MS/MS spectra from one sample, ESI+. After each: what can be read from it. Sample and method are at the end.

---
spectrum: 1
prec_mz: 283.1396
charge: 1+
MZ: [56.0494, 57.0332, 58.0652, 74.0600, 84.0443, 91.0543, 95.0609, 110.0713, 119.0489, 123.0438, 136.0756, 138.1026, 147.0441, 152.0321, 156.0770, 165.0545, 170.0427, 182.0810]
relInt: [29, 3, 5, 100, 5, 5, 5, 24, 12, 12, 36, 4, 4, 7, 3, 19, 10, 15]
label: ["C3H6N+", null, "C3H8N+", "C3H8NO+", "C4H6NO+", "C7H7+", "C5H7N2+", "C5H8N3+", "C8H7O+", "C7H7O2+", "C8H10NO+", null, "C9H7O2+", null, null, "C9H9O3+", null, "C9H12NO3+"]
-> The ion is C12H19N4O4+. Another ion of the same compound would help confirm this. Confidence 0.98. Retention 9.2 min. CE 50.

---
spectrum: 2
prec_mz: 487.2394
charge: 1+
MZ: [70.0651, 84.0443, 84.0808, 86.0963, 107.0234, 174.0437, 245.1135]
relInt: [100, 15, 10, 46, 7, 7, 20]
label: ["C4H8N+", "C4H6NO+", "C5H10N+", "C5H12N+", "C5H3N2O+", null, "C10H17N2O5+"]
-> The ion is C21H35N4O9+. Confidence 1.00. Retention 9.5 min. CE 50.

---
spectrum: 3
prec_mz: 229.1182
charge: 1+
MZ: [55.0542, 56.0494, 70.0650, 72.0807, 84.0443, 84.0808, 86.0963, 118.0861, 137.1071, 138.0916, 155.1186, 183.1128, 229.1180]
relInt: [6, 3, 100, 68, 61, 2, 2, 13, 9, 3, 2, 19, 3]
label: ["C4H7+", "C3H6N+", "C4H8N+", "C4H10N+", "C4H6NO+", null, "C5H12N+", "C5H12NO2+", null, "C8H12NO+ (C2H5NO3 lost)", "C8H15N2O+ (C2H2O3 lost)", "C9H15N2O2+ (CH2O2 lost)", "precursor"]
-> [M+H]+ of C10H16N2O4. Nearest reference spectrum Pyroglutamylvaline, CC(C)C(NC(=O)C1CCC(=O)N1)C(=O)O; the fit is partial, so an isomer is as likely. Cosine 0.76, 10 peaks. Retention 9.4 min. CE 50.

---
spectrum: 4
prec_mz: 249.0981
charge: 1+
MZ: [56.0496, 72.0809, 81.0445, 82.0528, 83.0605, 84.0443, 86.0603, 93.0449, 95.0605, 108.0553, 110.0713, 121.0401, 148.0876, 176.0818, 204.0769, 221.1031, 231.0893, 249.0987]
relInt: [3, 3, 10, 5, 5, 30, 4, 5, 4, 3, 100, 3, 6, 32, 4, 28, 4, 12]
label: [null, null, "C4H5N2+", null, "C4H7N2+", "C4H6NO+", "C4H8NO+", "C5H5N2+", "C5H7N2+", null, "C5H8N3+", null, "C8H10N3+", "C9H10N3O+ (C2H3NO2 lost)", "C10H10N3O2+ (CH3NO lost)", "C10H13N4O2+ (CO lost)", null, "precursor"]
-> The ion is C11H13N4O3+. Class: Carboxylic acids and derivatives. May be an in-source fragment. Confidence 1.00. Retention 9.4 min. CE 50.

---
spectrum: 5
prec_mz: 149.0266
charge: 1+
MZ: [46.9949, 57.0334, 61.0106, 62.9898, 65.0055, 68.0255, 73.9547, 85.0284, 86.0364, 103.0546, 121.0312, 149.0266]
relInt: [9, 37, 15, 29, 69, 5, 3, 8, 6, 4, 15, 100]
label: ["CH3S+", "C3H5O+ (C2H4O2S lost)", "C2H5S+ (C3H4O3 lost)", "CH3OS+ (C4H6O2 lost)", "CH5OS+ (C4H4O2 lost)", null, null, "C4H5O2+ (CH4OS lost)", null, null, "C4H9O2S+ (CO lost)", "precursor"]
-> The ion is C5H9O3S+. Confidence 0.99. Retention 9.4 min. CE 50.

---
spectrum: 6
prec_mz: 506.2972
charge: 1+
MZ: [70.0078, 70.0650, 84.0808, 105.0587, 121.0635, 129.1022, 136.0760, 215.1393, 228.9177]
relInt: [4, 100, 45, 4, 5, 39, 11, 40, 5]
label: [null, "C4H8N+", "C5H10N+", null, null, "C6H13N2O+", "C8H10NO+", "C10H19N2O3+", null]
-> The ion is C25H40N5O6+. Class: Polypeptides. Confidence 0.98. Retention 9.5 min. CE 50.

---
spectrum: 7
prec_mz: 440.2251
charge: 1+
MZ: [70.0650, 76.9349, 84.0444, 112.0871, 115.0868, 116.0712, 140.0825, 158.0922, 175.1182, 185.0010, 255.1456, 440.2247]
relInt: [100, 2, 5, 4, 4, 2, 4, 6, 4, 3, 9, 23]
label: ["C4H8N+", null, "C4H6NO+", "C5H10N3+", "C5H11N2O+", null, "C6H10N3O+", "C6H12N3O2+", null, null, "C11H19N4O3+", "precursor"]
-> Likely formula C18H29N7O6 ([M+H]+, ion C18H30N7O6+). Confidence 0.94. Retention 9.5 min. CE 50.
Ranked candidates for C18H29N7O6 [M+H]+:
N=C(N)NCCCC(NC(=O)C1CCCN1C(=O)CNC(=O)C1CCC(=O)N1)C(=O)O (in silico), p=0.16
other, p=0.84

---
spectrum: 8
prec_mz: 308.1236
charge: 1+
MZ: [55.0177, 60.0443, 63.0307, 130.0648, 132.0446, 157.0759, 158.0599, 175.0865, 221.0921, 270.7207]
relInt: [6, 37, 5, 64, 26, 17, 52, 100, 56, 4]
label: ["C3H3O+", "C2H6NO+", null, "C9H8N+", "C8H6NO+", "C10H9N2+", "C10H8NO+", "C10H11N2O+", "C11H13N2O3+ (C3H5NO2 lost)", null]
-> Likely formula C14H17N3O5 ([M+H]+, ion C14H18N3O5+). Class: Carboxylic acids and derivatives. Confidence 0.99. Retention 9.1 min. CE 50.
Ranked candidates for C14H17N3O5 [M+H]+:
NC(CO)C(=O)NC(CC1C(=O)Nc2ccccc21)C(=O)O (in silico), p=0.12
NC(CC1C(=O)Nc2ccccc21)C(=O)NC(CO)C(=O)O (in silico), p=0.05
other, p=0.83

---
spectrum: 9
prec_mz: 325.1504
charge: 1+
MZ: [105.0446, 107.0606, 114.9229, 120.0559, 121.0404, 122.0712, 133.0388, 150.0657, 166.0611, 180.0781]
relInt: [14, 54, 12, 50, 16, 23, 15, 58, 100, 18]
label: ["C6H5N2+", "C6H7N2+", null, "C6H6N3+", "C6H5N2O+", "C6H8N3+", "C7H5N2O+", "C7H8N3O+", "C7H8N3O2+", "C10H12O3+•"]
-> The ion is C14H21N4O5+. Confidence 0.97. Retention 9.5 min. CE 50.

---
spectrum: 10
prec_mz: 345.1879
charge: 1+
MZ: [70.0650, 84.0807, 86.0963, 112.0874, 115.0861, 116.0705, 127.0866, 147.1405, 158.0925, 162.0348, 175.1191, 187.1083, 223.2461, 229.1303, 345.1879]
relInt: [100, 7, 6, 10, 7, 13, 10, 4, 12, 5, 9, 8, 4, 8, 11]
label: ["C4H8N+", "C5H10N+", "C5H12N+", "C5H10N3+", "C5H11N2O+", "C5H10NO2+", "C6H11N2O+", null, "C6H12N3O2+", null, "C6H15N4O2+", "C8H15N2O3+", null, null, "precursor"]
-> Likely formula C13H24N6O5 ([M+H]+, ion C13H25N6O5+). Confidence 0.94. Retention 9.3 min. CE 50.

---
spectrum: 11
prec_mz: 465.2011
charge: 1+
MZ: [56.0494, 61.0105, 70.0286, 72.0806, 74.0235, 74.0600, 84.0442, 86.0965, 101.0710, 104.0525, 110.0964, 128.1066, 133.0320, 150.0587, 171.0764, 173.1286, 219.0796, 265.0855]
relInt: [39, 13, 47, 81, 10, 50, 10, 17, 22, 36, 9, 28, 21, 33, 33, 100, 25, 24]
label: ["C3H6N+", "C2H5S+", "C3H4NO+", "C4H10N+", "C2H4NO2+", "C3H8NO+", "C4H6NO+", "C5H12N+", "C4H9N2O+", "C4H10NS+", "C7H12N+", "C7H14NO+", "C5H9O2S+", "C5H12NO2S+", "C7H11N2O3+", "C8H17N2O2+", null, "C9H17N2O5S+"]
-> Likely formula C18H32N4O8S ([M+H]+, ion C18H33N4O8S+). Class: Carboxylic acids and derivatives. Confidence 1.00. Retention 9.6 min. CE 50.
Ranked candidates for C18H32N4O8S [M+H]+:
CSCCC(NC(=O)C(CC(=O)O)NC(=O)C(NC(=O)C(N)C(C)O)C(C)C)C(=O)O (in silico), p=0.06
CSCCC(NC(=O)CC(NC(=O)C(NC(=O)C(N)C(C)O)C(C)C)C(=O)O)C(=O)O (in silico), p=0.05
other, p=0.89

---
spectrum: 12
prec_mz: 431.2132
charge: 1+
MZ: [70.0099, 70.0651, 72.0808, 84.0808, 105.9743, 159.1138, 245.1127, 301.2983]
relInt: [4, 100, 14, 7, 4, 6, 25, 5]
label: [null, "C4H8N+", "C4H10N+", "C5H10N+", null, null, "C10H17N2O5+", null]
-> Likely formula C18H30N4O8 ([M+H]+, ion C18H31N4O8+). Confidence 1.00. Retention 9.5 min. CE 50.
Ranked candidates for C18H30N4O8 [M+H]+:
CC(C)C(NC(=O)C(N)CO)C(=O)N1CCCC1C(=O)NC(CCC(=O)O)C(=O)O (in silico), p=0.15
other, p=0.85

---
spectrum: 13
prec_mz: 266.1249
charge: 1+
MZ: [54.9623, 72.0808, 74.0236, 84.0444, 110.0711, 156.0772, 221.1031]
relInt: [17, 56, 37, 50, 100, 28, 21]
label: [null, "C4H10N+", "C2H4NO2+", "C4H6NO+", "C5H8N3+", "C6H10N3O2+", "C10H13N4O2+ (CH3NO lost)"]
-> The ion is C11H16N5O3+. Another ion of the same compound would help confirm this. Confidence 0.93. Retention 9.3 min. CE 50.

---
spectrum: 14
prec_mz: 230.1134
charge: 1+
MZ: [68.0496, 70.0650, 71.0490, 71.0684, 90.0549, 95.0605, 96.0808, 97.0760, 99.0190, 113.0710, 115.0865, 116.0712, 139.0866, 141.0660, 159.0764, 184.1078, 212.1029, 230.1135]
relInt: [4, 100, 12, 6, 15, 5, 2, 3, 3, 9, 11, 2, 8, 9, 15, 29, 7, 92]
label: [null, "C4H8N+", "C4H7O+", null, "C3H8NO2+", "C5H7N2+", null, null, null, "C5H9N2O+", "C5H11N2O+", null, "C7H11N2O+ (C2H5NO3 lost)", "C6H9N2O2+ (C3H7NO2 lost)", "C6H11N2O3+ (C3H5NO lost)", "C8H14N3O2+ (CH2O2 lost)", "C9H14N3O3+ (H2O lost)", "precursor"]
-> The ion is C9H16N3O4+. Confidence 0.99. Retention 9.3 min. CE 50.

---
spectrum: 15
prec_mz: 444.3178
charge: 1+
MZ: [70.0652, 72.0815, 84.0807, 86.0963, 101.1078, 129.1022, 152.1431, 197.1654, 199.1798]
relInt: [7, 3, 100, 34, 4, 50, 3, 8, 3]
label: ["C4H8N+", null, "C5H10N+", "C5H12N+", "C5H13N2+", "C6H13N2O+", null, "C11H21N2O+", null]
-> Likely formula C21H41N5O5 ([M+H]+, ion C21H42N5O5+). Confidence 0.95. Retention 9.3 min. CE 50.

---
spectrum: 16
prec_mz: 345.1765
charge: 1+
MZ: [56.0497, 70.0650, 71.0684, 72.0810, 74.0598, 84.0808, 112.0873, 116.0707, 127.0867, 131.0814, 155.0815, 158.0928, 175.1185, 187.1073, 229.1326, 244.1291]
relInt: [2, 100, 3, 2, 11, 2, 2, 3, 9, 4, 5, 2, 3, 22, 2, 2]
label: [null, "C4H8N+", null, null, "C3H8NO+", null, null, null, "C6H11N2O+", "C5H11N2O2+", "C7H11N2O2+", null, null, "C8H15N2O3+", null, null]
-> Likely formula C14H24N4O6 ([M+H]+, ion C14H25N4O6+). Class: Polypeptides. Confidence 1.00. Retention 9.2 min. CE 50.
Ranked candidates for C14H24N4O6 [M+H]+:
CC(NC(=O)C1CCCN1C(=O)CNC(=O)C(N)C(C)O)C(=O)O (in silico), p=0.18
other, p=0.82

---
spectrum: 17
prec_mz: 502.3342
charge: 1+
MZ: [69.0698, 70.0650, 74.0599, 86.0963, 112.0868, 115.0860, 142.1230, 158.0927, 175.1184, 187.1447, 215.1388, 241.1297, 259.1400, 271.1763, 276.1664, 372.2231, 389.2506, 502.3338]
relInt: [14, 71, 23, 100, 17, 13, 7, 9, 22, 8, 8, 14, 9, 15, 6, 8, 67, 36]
label: ["C5H9+", "C4H8N+", "C3H8NO+", "C5H12N+", "C5H10N3+", "C5H11N2O+", "C8H16NO+", "C6H12N3O2+", "C6H15N4O2+", "C9H19N2O2+", "C10H19N2O3+", "C10H17N4O3+", "C10H19N4O4+", "C12H23N4O3+", "C10H22N5O4+", "C16H30N5O5+", "C16H33N6O5+", "precursor"]
-> Likely formula C22H43N7O6 ([M+H]+, ion C22H44N7O6+). Confidence 0.99. Retention 9.3 min. CE 50.

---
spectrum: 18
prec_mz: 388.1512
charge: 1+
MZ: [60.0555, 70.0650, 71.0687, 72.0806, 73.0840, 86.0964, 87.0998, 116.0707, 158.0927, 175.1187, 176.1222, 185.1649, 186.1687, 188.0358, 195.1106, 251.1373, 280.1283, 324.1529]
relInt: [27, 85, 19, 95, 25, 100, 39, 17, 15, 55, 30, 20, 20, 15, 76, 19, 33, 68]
label: [null, "C4H8N+", null, "C4H10N+", null, "C5H12N+", null, "C5H10NO2+", "C6H12N3O2+", null, "C7H18N3S+", "C10H21N2O+", null, "C5H11NNaO3S+", "C8H16N2NaO2+", "C11H20N2NaO3+", "C13H18N3O4+", "C13H23N3NaO5+ (CH4OS lost)"]
-> Likely formula C14H27N3O6S ([M+Na]+, ion C14H27N3NaO6S+). Confidence 0.93. Retention 9.4 min. CE 50.

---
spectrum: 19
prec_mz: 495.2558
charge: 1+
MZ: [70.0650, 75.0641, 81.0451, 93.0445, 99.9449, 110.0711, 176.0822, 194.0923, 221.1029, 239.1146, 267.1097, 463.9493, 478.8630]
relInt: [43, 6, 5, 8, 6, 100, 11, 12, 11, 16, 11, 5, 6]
label: ["C4H8N+", null, "C4H5N2+", "C5H5N2+", null, "C5H8N3+", "C9H10N3O+", "C9H12N3O2+", "C10H13N4O2+", null, "C13H17NO5+•", null, null]
-> Likely formula C22H34N6O7 ([M+H]+, ion C22H35N6O7+). Confidence 0.97. Retention 9.6 min. CE 50.

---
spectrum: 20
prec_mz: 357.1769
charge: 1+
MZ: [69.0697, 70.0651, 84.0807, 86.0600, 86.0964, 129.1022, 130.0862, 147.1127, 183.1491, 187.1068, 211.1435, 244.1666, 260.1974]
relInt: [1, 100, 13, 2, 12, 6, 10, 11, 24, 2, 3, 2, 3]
label: [null, "C4H8N+", "C5H10N+", null, "C5H12N+", "C6H13N2O+", "C6H12NO2+", "C6H15N2O2+", "C10H19N2O+", null, null, null, null]
-> Likely formula C15H24N4O6 ([M+H]+, ion C15H25N4O6+). Confidence 0.95. Retention 9.5 min. CE 50.
Ranked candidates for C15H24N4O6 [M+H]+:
CC(NC(=O)C1CCCN1C(=O)CNC(=O)C1CC(O)CN1)C(=O)O (in silico), p=0.18
other, p=0.82

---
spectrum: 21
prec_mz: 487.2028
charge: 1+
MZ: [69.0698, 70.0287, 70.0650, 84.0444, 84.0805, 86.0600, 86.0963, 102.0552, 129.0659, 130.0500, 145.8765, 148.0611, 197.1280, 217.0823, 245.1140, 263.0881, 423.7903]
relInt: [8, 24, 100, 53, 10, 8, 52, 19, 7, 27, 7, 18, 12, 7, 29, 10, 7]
label: ["C5H9+", "C3H4NO+", "C4H8N+", "C4H6NO+", "C5H10N+", "C4H8NO+", "C5H12N+", "C4H8NO2+", "C5H9N2O2+", "C5H8NO3+", null, "C5H10NO4+", "C10H17N2O2+", "C8H13N2O5+", null, "C9H15N2O7+", null]
-> Likely formula C20H30N4O10 ([M+H]+, ion C20H31N4O10+). Confidence 0.95. Retention 9.5 min. CE 50.
Ranked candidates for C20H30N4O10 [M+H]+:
CCC(C)C(NC(=O)C1CCC(=O)N1)C(=O)NC(CC(=O)O)C(=O)NC(CCC(=O)O)C(=O)O (in silico), p=0.07
CC(C)CC(NC(=O)C1CCC(=O)N1)C(=O)NC(CC(=O)O)C(=O)NC(CCC(=O)O)C(=O)O (in silico), p=0.05
other, p=0.88

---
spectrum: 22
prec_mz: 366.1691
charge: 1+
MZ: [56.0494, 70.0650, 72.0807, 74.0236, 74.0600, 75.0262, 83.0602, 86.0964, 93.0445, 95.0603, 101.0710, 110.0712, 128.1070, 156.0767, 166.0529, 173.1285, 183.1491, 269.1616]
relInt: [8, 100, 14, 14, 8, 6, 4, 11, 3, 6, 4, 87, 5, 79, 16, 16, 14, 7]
label: ["C3H6N+", "C4H8N+", "C4H10N+", "C2H4NO2+", "C3H8NO+", null, null, "C5H12N+", null, "C5H7N2+", "C4H9N2O+", "C5H8N3+", "C7H14NO+", "C6H10N3O2+", "C5H12NO3S+", "C8H17N2O2+", "C10H19N2O+", null]
-> Likely formula C14H27N3O6S ([M+H]+, ion C14H28N3O6S+). Class: Polypeptides. Confidence 0.97. Retention 9.3 min. CE 50.
Ranked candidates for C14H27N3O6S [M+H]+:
CC(C)C(NC(=O)C(N)C(C)O)C(=O)NC(CCS(C)=O)C(=O)O (in silico), p=0.18
other, p=0.82

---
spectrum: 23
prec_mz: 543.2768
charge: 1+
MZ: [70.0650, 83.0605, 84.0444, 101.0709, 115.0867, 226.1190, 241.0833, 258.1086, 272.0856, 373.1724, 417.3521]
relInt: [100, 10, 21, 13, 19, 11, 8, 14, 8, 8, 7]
label: ["C4H8N+", "C4H7N2+", "C4H6NO+", "C4H9N2O+", "C5H11N2O+", "C10H16N3O3+", "C11H9N6O+", "C10H16N3O5+", null, null, null]
-> Likely formula C23H38N6O9 ([M+H]+, ion C23H39N6O9+). Confidence 0.94. Retention 9.6 min. CE 50.

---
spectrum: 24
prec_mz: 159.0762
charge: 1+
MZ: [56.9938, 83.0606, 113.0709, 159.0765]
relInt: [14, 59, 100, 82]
label: [null, "C4H7N2+ (C2H4O3 lost)", "C5H9N2O+ (CH2O2 lost)", "precursor"]
-> Likely formula C6H10N2O3 ([M+H]+, ion C6H11N2O3+). Class: Carboxylic acids and derivatives. Confidence 0.90. Retention 9.2 min. CE 50.
Ranked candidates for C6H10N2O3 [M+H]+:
5-hydroxyectoine, CC1=NC(C(=O)O)C(O)CN1, p=0.15
other, p=0.85

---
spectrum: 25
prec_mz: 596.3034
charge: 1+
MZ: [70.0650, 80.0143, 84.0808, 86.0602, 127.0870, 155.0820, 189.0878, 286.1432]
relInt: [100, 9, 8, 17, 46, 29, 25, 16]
label: ["C4H8N+", null, "C5H10N+", "C4H8NO+", "C6H11N2O+", "C7H11N2O2+", null, "C17H20NO3+"]
-> The ion is C26H42N7O9+. Class: Polypeptides. Confidence 0.97. Retention 9.2 min. CE 50.

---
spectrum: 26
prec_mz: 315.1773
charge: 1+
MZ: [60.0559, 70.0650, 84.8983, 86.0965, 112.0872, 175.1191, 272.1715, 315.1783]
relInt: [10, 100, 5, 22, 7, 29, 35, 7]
label: [null, "C4H8N+", null, "C5H12N+", "C5H10N3+", "C6H15N4O2+", "C11H22N5O3+ (HNCO lost)", "precursor"]
-> Likely formula C12H22N6O4 ([M+H]+, ion C12H23N6O4+). Class: Polypeptides. Confidence 0.99. Retention 9.6 min. CE 50.

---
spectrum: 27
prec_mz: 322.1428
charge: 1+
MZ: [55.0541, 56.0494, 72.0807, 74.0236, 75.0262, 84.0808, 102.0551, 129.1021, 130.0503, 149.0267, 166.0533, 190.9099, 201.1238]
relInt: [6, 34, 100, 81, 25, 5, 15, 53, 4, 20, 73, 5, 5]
label: ["C4H7+", "C3H6N+", "C4H10N+", "C2H4NO2+", null, "C5H10N+", "C4H8NO2+", "C6H13N2O+", "C5H8NO3+", "C5H9O3S+", "C5H12NO3S+", null, "C9H17N2O3+"]
-> Likely formula C12H23N3O5S ([M+H]+, ion C12H24N3O5S+). Class: Polypeptides. Confidence 0.99. Retention 9.2 min. CE 50.
Ranked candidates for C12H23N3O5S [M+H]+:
CC(C)C(NC(=O)CN)C(=O)NC(CCS(C)=O)C(=O)O (in silico), p=0.11
CC(C)C(N)C(=O)NCC(=O)NC(CCS(C)=O)C(=O)O (in silico), p=0.03
other, p=0.86

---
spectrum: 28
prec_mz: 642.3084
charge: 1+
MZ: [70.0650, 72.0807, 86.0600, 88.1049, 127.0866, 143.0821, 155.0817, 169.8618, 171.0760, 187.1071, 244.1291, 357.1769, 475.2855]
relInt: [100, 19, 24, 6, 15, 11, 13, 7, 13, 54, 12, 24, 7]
label: ["C4H8N+", "C4H10N+", "C4H8NO+", null, "C6H11N2O+", "C6H11N2O2+", "C7H11N2O2+", null, "C7H11N2O3+", "C8H15N2O3+", "C10H18N3O4+", "C15H25N4O6+", null]
-> Likely formula C27H43N7O11 ([M+H]+, ion C27H44N7O11+). Confidence 0.91. Retention 9.6 min. CE 50.

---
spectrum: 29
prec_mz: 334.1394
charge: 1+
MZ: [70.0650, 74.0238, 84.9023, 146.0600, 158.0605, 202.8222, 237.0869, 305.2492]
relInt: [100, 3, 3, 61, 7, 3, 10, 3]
label: ["C4H8N+", null, null, "C9H8NO+", "C10H8NO+", null, "C11H13N2O4+ (C5H7NO lost)", null]
-> Likely formula C16H19N3O5 ([M+H]+, ion C16H20N3O5+). Confidence 0.87. Retention 9.2 min. CE 50.
Ranked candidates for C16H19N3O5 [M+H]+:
O=C(O)C(CC1(O)C(=O)Nc2ccccc21)NC(=O)C1CCCN1 (in silico), p=0.16
other, p=0.84

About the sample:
Source: Escherichia coli
Mass spectrometer: Thermo Orbitrap Exploris 240
This injection: time: 0 h; material: culture supernatant; strain: clinical isolate; dose: 4x MIC
Title: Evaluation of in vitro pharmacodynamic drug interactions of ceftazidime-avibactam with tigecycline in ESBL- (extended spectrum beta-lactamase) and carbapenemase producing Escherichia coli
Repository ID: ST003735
